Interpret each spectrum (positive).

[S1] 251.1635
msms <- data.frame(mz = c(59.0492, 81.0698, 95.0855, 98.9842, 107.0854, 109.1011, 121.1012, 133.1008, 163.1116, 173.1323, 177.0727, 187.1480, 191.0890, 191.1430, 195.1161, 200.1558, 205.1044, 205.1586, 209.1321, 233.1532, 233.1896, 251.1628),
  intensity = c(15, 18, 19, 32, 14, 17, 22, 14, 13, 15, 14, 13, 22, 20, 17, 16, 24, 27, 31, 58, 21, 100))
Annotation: Composition C15H23O3+; not identified further. Retention time: 1091 s.
Peak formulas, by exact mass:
- 59.0492 C3H7O+ (C12H16O2 lost)
- 81.0698 C6H9+ (C9H14O3 lost)
- 95.0855 C7H11+ (C8H12O3 lost)
- 107.0854 C8H11+ (C7H12O3 lost)
- 109.1011 C8H13+ (C7H10O3 lost)
- 121.1012 C9H13+ (C6H10O3 lost)
- 133.1008 C10H13+ (C5H10O3 lost)
- 163.1116 C11H15O+ (C4H8O2 lost)
- 173.1323 C13H17+ (C2H6O3 lost)
- 187.1480 C14H19+ (CH2O2 + H2O lost)
- 191.1430 C13H19O+ (C2H4O2 lost)
- 205.1586 C14H21O+ (CH2O2 lost)
- 233.1532 C15H21O2+ (H2O lost)
- 251.1628 precursor

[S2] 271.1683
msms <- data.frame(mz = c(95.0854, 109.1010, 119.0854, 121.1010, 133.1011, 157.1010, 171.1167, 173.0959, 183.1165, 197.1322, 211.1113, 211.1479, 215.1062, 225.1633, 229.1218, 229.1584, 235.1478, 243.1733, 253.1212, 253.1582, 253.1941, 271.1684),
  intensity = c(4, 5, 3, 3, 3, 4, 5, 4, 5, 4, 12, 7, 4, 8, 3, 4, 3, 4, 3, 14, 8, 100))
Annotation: Composition C18H23O2+; not identified further. Retention time: 1093 s.
Peak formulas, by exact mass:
- 95.0854 C7H11+ (C11H12O2 lost)
- 109.1010 C8H13+ (C10H10O2 lost)
- 119.0854 C9H11+ (C9H12O2 lost)
- 121.1010 C9H13+ (C9H10O2 lost)
- 133.1011 C10H13+ (C8H10O2 lost)
- 157.1010 C12H13+ (C6H10O2 lost)
- 171.1167 C13H15+ (C5H8O2 lost)
- 173.0959 C12H13O+ (C6H10O lost)
- 183.1165 C14H15+ (C4H8O2 lost)
- 197.1322 C15H17+ (C3H6O2 lost)
- 211.1113 C15H15O+ (C3H8O lost)
- 211.1479 C16H19+ (C2H4O2 lost)
- 215.1062 C14H15O2+ (C4H8 lost)
- 225.1633 C17H21+ (CH2O2 lost)
- 229.1218 C15H17O2+ (C3H6 lost)
- 229.1584 C16H21O+ (C2H2O lost)
- 235.1478 C18H19+ (2 H2O lost)
- 243.1733 C17H23O+ (CO lost)
- 253.1582 C18H21O+ (H2O lost)
- 271.1684 precursor

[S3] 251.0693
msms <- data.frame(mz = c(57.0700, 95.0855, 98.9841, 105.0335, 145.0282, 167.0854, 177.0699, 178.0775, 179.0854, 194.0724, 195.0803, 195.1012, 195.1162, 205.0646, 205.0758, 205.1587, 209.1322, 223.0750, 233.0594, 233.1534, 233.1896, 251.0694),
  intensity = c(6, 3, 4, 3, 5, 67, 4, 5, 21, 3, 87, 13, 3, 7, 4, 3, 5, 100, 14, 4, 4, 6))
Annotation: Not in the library, but it fragments like 1-Hydroxyanthraquinone (O=C1c2ccccc2C(=O)c2c(O)cccc21) offset by +26.0157 = +C2H2. Likely C16H10O3, observed as [M+H]+. The scaffold is a hypothesis. Retention time: 1098 s.
Peak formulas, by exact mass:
- 105.0335 C7H5O+ (C9H6O2 lost)
- 167.0854 C13H11+ (C3O3 lost)
- 177.0699 C14H9+ (C2H2O3 lost)
- 179.0854 C14H11+ (C2O3 lost)
- 195.0803 C14H11O+ (C2O2 lost)
- 205.0646 C15H9O+ (CH2O2 lost)
- 223.0750 C15H11O2+ (CO lost)
- 233.0594 C16H9O2+ (H2O lost)
- 251.0694 precursor

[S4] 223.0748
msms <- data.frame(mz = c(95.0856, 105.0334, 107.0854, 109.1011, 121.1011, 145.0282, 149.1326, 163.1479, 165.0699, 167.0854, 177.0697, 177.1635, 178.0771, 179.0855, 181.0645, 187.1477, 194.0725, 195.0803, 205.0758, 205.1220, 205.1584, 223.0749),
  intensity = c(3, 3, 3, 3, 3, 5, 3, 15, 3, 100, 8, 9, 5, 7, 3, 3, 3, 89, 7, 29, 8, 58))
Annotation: Composition C15H11O2+; not identified further. May be an in-source fragment of S3. Retention time: 1099 s.
Peak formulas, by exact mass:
- 145.0282 C9H5O2+ (C6H6 lost)
- 167.0854 C13H11+ (C2O2 lost)
- 177.0697 C14H9+ (CH2O2 lost)
- 179.0855 C14H11+ (CO2 lost)
- 195.0803 C14H11O+ (CO lost)
- 223.0749 precursor

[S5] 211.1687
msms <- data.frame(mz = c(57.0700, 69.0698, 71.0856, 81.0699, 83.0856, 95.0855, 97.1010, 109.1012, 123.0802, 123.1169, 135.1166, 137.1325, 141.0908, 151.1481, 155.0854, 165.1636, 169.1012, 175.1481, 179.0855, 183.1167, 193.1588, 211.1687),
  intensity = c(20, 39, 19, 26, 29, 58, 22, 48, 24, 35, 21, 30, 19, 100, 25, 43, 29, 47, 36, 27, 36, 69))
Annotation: Composition C13H23O2+; not identified further. Retention time: 1101 s.
Peak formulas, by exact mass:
- 57.0700 C4H9+ (C9H14O2 lost)
- 69.0698 C5H9+ (C8H14O2 lost)
- 71.0856 C5H11+ (C8H12O2 lost)
- 81.0699 C6H9+ (C7H14O2 lost)
- 83.0856 C6H11+ (C7H12O2 lost)
- 95.0855 C7H11+ (C6H12O2 lost)
- 97.1010 C7H13+ (C6H10O2 lost)
- 109.1012 C8H13+ (C5H10O2 lost)
- 123.0802 C8H11O+ (C5H12O lost)
- 123.1169 C9H15+ (C4H8O2 lost)
- 135.1166 C10H15+ (C3H8O2 lost)
- 137.1325 C10H17+ (C3H6O2 lost)
- 141.0908 C8H13O2+ (C5H10 lost)
- 151.1481 C11H19+ (C2H4O2 lost)
- 165.1636 C12H21+ (CH2O2 lost)
- 175.1481 C13H19+ (2 H2O lost)
- 193.1588 C13H21O+ (H2O lost)
- 211.1687 precursor

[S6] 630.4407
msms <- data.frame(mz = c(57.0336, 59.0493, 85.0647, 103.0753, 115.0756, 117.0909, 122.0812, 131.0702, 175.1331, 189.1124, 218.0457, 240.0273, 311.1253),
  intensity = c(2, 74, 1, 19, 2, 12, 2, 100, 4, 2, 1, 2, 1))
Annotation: C30H64NO12+; most likely C30H60O12 as [M+NH4]+. No structure assigned. Retention time: 1101 s.
Structure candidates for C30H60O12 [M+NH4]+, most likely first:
- CC(O)COC(C)COC(C)COC(C)COC(C)COC(C)COC(C)COC(C)COC(C)COC(C)C(=O)O (in silico): 0.11
- CC(O)COC(C)COC(C)COC(C)COC(C)COC(C)COC(C)COC(C)COC(C)COCCC(=O)O: 0.04
- not listed: 0.85
Peak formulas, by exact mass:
- 59.0493 C3H7O+
- 103.0753 C5H11O2+
- 117.0909 C6H13O2+
- 131.0702 C6H11O3+

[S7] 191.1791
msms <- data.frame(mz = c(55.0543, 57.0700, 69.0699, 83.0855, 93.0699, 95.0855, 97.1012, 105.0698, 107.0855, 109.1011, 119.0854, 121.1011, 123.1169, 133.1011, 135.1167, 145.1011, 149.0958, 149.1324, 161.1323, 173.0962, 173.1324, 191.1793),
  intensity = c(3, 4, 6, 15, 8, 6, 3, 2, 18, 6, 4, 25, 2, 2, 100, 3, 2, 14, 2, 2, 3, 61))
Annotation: Composition C14H23+; not identified further. Retention time: 1102 s.
Peak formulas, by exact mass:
- 57.0700 C4H9+ (C10H14 lost)
- 69.0699 C5H9+ (C9H14 lost)
- 83.0855 C6H11+ (C8H12 lost)
- 93.0699 C7H9+ (C7H14 lost)
- 95.0855 C7H11+ (C7H12 lost)
- 107.0855 C8H11+ (C6H12 lost)
- 109.1011 C8H13+ (C6H10 lost)
- 119.0854 C9H11+ (C5H12 lost)
- 121.1011 C9H13+ (C5H10 lost)
- 135.1167 C10H15+ (C4H8 lost)
- 149.1324 C11H17+ (C3H6 lost)
- 191.1793 precursor

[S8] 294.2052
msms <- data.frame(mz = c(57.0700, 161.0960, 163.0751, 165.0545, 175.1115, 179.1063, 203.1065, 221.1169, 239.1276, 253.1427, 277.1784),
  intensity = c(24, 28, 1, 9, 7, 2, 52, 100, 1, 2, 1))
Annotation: Composition C17H28NO3+; not identified further. Retention time: 1102 s.
Peak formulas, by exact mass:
- 57.0700 C4H9+
- 161.0960 C11H13O+ (C6H15NO2 lost)
- 165.0545 C9H9O3+ (C8H19N lost)
- 175.1115 C12H15O+ (C5H13NO2 lost)
- 221.1169 C13H17O3+ (C4H11N lost)

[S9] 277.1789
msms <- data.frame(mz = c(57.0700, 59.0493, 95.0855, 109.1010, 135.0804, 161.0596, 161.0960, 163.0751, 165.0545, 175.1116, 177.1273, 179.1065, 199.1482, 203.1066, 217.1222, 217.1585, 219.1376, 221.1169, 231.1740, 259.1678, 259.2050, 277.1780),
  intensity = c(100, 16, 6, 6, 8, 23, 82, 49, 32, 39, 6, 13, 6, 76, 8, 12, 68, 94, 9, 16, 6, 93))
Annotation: Composition C17H25O3+; not identified further. Retention time: 1103 s.
Peak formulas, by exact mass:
- 57.0700 C4H9+
- 59.0493 C3H7O+
- 95.0855 C7H11+ (C10H14O3 lost)
- 109.1010 C8H13+ (C9H12O3 lost)
- 135.0804 C9H11O+ (C8H14O2 lost)
- 161.0596 C10H9O2+ (C7H16O lost)
- 161.0960 C11H13O+ (C6H12O2 lost)
- 163.0751 C10H11O2+ (C7H14O lost)
- 165.0545 C9H9O3+ (C8H16 lost)
- 175.1116 C12H15O+ (C5H10O2 lost)
- 177.1273 C12H17O+ (C5H8O2 lost)
- 179.1065 C11H15O2+ (C6H10O lost)
- 199.1482 C15H19+ (C2H6O3 lost)
- 203.1066 C13H15O2+ (C4H10O lost)
- 217.1222 C14H17O2+ (C3H8O lost)
- 217.1585 C15H21O+ (C2H4O2 lost)
- 219.1376 C14H19O2+ (C3H6O lost)
- 221.1169 C13H17O3+ (C4H8 lost)
- 231.1740 C16H23O+ (CH2O2 lost)
- 277.1780 precursor

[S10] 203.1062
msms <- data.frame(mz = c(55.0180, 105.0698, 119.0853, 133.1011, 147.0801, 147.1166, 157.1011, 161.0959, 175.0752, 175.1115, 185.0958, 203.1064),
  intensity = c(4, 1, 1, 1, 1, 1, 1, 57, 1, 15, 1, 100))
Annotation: Composition C13H15O2+; not identified further. Retention time: 1104 s.
Peak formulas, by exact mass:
- 55.0180 C3H3O+ (C10H12O lost)
- 161.0959 C11H13O+ (C2H2O lost)
- 175.1115 C12H15O+ (CO lost)
- 203.1064 precursor

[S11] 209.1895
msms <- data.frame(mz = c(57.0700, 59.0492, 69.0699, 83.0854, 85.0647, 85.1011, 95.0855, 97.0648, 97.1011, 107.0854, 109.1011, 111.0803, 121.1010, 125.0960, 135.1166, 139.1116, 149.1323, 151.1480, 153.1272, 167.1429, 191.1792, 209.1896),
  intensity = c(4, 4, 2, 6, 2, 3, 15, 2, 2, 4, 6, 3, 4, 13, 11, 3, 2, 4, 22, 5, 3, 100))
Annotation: Composition C14H25O+; not identified further. Retention time: 1106 s.
Peak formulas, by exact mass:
- 57.0700 C4H9+ (C10H16O lost)
- 59.0492 C3H7O+ (C11H18 lost)
- 69.0699 C5H9+ (C9H16O lost)
- 83.0854 C6H11+ (C8H14O lost)
- 85.0647 C5H9O+ (C9H16 lost)
- 85.1011 C6H13+ (C8H12O lost)
- 95.0855 C7H11+ (C7H14O lost)
- 97.0648 C6H9O+ (C8H16 lost)
- 97.1011 C7H13+ (C7H12O lost)
- 107.0854 C8H11+ (C6H14O lost)
- 109.1011 C8H13+ (C6H12O lost)
- 111.0803 C7H11O+ (C7H14 lost)
- 121.1010 C9H13+ (C5H12O lost)
- 125.0960 C8H13O+ (C6H12 lost)
- 135.1166 C10H15+ (C4H10O lost)
- 139.1116 C9H15O+ (C5H10 lost)
- 149.1323 C11H17+ (C3H8O lost)
- 151.1480 C11H19+ (C3H6O lost)
- 153.1272 C10H17O+ (C4H8 lost)
- 167.1429 C11H19O+ (C3H6 lost)
- 191.1792 C14H23+ (H2O lost)
- 209.1896 precursor

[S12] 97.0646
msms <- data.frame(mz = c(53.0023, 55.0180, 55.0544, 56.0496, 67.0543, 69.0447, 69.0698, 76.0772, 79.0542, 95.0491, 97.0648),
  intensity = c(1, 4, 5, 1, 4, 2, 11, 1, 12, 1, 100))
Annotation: Composition C6H9O+; not identified further. Retention time: 1110 s.
Peak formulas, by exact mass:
- 53.0023 C3HO+ (C3H8 lost)
- 55.0180 C3H3O+ (C3H6 lost)
- 55.0544 C4H7+ (C2H2O lost)
- 67.0543 C5H7+ (CH2O lost)
- 69.0698 C5H9+ (CO lost)
- 79.0542 C6H7+ (H2O lost)
- 97.0648 precursor

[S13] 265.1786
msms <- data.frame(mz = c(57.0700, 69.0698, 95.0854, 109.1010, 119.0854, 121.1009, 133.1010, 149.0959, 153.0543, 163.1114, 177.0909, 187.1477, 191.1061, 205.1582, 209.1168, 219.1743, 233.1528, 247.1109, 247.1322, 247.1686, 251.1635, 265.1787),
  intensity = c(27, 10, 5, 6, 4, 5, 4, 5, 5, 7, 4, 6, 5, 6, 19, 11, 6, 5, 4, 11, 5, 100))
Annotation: Composition C16H25O3+; not identified further. Retention time: 1112 s.
Peak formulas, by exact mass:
- 57.0700 C4H9+
- 69.0698 C5H9+ (C11H16O3 lost)
- 95.0854 C7H11+ (C9H14O3 lost)
- 109.1010 C8H13+ (C8H12O3 lost)
- 119.0854 C9H11+ (C7H14O3 lost)
- 121.1009 C9H13+ (C7H12O3 lost)
- 133.1010 C10H13+ (C6H12O3 lost)
- 149.0959 C10H13O+ (C6H12O2 lost)
- 153.0543 C8H9O3+ (C8H16 lost)
- 163.1114 C11H15O+ (C5H10O2 lost)
- 177.0909 C11H13O2+ (C5H12O lost)
- 187.1477 C14H19+ (C2H6O3 lost)
- 191.1061 C12H15O2+ (C4H10O lost)
- 205.1582 C14H21O+ (C2H4O2 lost)
- 209.1168 C12H17O3+ (C4H8 lost)
- 219.1743 C15H23O+ (CH2O2 lost)
- 233.1528 C15H21O2+ (CH4O lost)
- 247.1686 C16H23O2+ (H2O lost)
- 251.1635 C15H23O3+ (CH2 lost)
- 265.1787 precursor

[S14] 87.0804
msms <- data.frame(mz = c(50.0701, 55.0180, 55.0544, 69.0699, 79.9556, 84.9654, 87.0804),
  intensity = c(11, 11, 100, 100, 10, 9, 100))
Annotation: Composition C5H11O+; not identified further. Retention time: 1113 s.
Structure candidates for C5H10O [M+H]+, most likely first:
- 3-Pentanone, CCC(=O)CC: 0.16
- Isovaleraldehyde, CC(C)CC=O: 0.05
- 2-methylbutanal, CCC(C)C=O: 0.05
- Pentanal, CCCCC=O: 0.05
- not listed: 0.69
Peak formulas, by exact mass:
- 55.0544 C4H7+ (CH4O lost)
- 69.0699 C5H9+ (H2O lost)
- 87.0804 precursor

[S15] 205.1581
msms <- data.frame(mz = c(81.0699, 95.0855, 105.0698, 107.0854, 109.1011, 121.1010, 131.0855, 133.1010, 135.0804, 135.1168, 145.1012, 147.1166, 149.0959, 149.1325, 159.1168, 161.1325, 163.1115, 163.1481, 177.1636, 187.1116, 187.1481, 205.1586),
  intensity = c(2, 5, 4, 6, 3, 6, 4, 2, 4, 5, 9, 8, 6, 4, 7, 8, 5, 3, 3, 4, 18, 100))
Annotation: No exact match. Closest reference: 5-hydroxyculmorin, CC1(C)C(O)CCC2(C)C3C(O)CC2(C)C(O)C31 ([M+H-2H2O]+ 219.1743), shifted by -14.0157 (-CH2). That gives C14H21O+. Treat the relationship as a lead only. Retention time: 1117 s.
Peak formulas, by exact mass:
- 81.0699 C6H9+ (C8H12O lost)
- 95.0855 C7H11+ (C7H10O lost)
- 105.0698 C8H9+ (C6H12O lost)
- 107.0854 C8H11+ (C6H10O lost)
- 109.1011 C8H13+ (C6H8O lost)
- 121.1010 C9H13+ (C5H8O lost)
- 131.0855 C10H11+ (C4H10O lost)
- 133.1010 C10H13+ (C4H8O lost)
- 135.0804 C9H11O+ (C5H10 lost)
- 135.1168 C10H15+ (C4H6O lost)
- 145.1012 C11H13+ (C3H8O lost)
- 147.1166 C11H15+ (C3H6O lost)
- 149.0959 C10H13O+ (C4H8 lost)
- 149.1325 C11H17+ (C3H4O lost)
- 159.1168 C12H15+ (C2H6O lost)
- 161.1325 C12H17+ (C2H4O lost)
- 163.1115 C11H15O+ (C3H6 lost)
- 163.1481 C12H19+ (C2H2O lost)
- 177.1636 C13H21+ (CO lost)
- 187.1481 C14H19+ (H2O lost)
- 205.1586 precursor

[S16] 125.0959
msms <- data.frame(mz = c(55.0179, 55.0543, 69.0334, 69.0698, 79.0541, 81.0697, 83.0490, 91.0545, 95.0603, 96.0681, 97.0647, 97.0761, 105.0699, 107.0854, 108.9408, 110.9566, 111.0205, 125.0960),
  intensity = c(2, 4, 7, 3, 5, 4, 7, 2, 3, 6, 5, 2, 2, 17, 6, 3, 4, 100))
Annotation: Composition C8H13O+; not identified further. Retention time: 1119 s.
Peak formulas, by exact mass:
- 55.0179 C3H3O+ (C5H10 lost)
- 55.0543 C4H7+ (C4H6O lost)
- 69.0334 C4H5O+ (C4H8 lost)
- 69.0698 C5H9+ (C3H4O lost)
- 79.0541 C6H7+ (C2H6O lost)
- 81.0697 C6H9+ (C2H4O lost)
- 83.0490 C5H7O+ (C3H6 lost)
- 91.0545 C7H7+ (CH6O lost)
- 97.0647 C6H9O+ (C2H4 lost)
- 107.0854 C8H11+ (H2O lost)
- 125.0960 precursor

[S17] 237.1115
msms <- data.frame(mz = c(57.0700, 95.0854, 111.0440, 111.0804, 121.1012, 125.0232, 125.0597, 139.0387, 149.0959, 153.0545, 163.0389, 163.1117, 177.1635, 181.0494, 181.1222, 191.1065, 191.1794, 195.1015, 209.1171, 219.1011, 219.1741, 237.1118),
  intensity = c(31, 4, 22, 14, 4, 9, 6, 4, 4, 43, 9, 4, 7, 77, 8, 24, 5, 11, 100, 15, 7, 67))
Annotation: Composition C13H17O4+; not identified further. Retention time: 1120 s.
Peak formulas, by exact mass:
- 57.0700 C4H9+ (C9H8O4 lost)
- 111.0440 C6H7O2+ (C7H10O2 lost)
- 111.0804 C7H11O+ (C6H6O3 lost)
- 121.1012 C9H13+ (C4H4O4 lost)
- 125.0232 C6H5O3+ (C7H12O lost)
- 125.0597 C7H9O2+ (C6H8O2 lost)
- 139.0387 C7H7O3+ (C6H10O lost)
- 149.0959 C10H13O+ (C3H4O3 lost)
- 153.0545 C8H9O3+ (C5H8O lost)
- 163.0389 C9H7O3+ (C4H10O lost)
- 163.1117 C11H15O+ (C2H2O3 lost)
- 181.0494 C9H9O4+ (C4H8 lost)
- 181.1222 C11H17O2+ (C2O2 lost)
- 191.1065 C12H15O2+ (CH2O2 lost)
- 195.1015 C11H15O3+ (C2H2O lost)
- 209.1171 C12H17O3+ (CO lost)
- 219.1011 C13H15O3+ (H2O lost)
- 237.1118 precursor

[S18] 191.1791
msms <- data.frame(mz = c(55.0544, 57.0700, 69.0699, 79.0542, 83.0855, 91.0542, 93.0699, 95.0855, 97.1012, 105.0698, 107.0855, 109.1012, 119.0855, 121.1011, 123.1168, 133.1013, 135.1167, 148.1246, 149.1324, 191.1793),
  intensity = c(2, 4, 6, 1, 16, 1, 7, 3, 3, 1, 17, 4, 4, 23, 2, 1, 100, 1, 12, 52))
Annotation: Composition C14H23+; not identified further. Retention time: 1124 s.
Peak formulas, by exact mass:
- 69.0699 C5H9+ (C9H14 lost)
- 83.0855 C6H11+ (C8H12 lost)
- 93.0699 C7H9+ (C7H14 lost)
- 107.0855 C8H11+ (C6H12 lost)
- 109.1012 C8H13+ (C6H10 lost)
- 119.0855 C9H11+ (C5H12 lost)
- 121.1011 C9H13+ (C5H10 lost)
- 135.1167 C10H15+ (C4H8 lost)
- 149.1324 C11H17+ (C3H6 lost)
- 191.1793 precursor

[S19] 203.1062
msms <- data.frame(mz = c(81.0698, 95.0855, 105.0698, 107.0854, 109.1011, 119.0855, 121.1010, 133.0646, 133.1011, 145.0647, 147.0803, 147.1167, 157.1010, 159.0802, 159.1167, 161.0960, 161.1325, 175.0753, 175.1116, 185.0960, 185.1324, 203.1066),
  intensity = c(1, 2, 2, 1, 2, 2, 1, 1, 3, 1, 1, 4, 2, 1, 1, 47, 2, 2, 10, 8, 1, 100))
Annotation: Composition C13H15O2+; not identified further. Retention time: 1127 s.
Peak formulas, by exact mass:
- 119.0855 C9H11+ (C4H4O2 lost)
- 133.1011 C10H13+ (C3H2O2 lost)
- 147.1167 C11H15+ (C2O2 lost)
- 161.0960 C11H13O+ (C2H2O lost)
- 175.1116 C12H15O+ (CO lost)
- 185.0960 C13H13O+ (H2O lost)
- 203.1066 precursor

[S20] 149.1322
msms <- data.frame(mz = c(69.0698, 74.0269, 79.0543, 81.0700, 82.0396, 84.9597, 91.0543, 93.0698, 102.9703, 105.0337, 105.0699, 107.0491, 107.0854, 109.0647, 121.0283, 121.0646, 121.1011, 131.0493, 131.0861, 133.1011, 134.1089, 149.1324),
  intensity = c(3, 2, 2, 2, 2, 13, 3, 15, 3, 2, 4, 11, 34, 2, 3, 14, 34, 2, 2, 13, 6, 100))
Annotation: Composition C11H17+; not identified further. Retention time: 1129 s.
Structure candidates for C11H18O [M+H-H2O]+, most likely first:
- undeca-2,4,8-trien-6-ol, CC=CC=CC(O)CC=CCC: 0.07
- 3-[(1S)-4-methylcyclohex-3-en-1-yl]but-2-en-1-ol, CC1=CCC(C(C)=CCO)CC1: 0.05
- C=CC(C)=CCCC(C)(O)C=C (in silico): 0.04
- not listed: 0.84
Peak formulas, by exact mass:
- 69.0698 C5H9+ (C6H8 lost)
- 79.0543 C6H7+ (C5H10 lost)
- 81.0700 C6H9+ (C5H8 lost)
- 91.0543 C7H7+ (C4H10 lost)
- 93.0698 C7H9+ (C4H8 lost)
- 105.0699 C8H9+ (C3H8 lost)
- 107.0854 C8H11+ (C3H6 lost)
- 121.1011 C9H13+ (C2H4 lost)
- 133.1011 C10H13+ (CH4 lost)
- 134.1089 C10H14+•
- 149.1324 precursor

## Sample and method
Acquired on: Q Exactive HF
Preparation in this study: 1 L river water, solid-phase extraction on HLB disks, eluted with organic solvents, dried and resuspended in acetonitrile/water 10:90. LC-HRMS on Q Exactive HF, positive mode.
Run details: method: LC-HRMS Q Exactive HF, positive mode; setting: river, Luxembourg monitoring; extract: solid-phase extraction (HLB disk), acetonitrile/water 10:90; material: river surface water
Project: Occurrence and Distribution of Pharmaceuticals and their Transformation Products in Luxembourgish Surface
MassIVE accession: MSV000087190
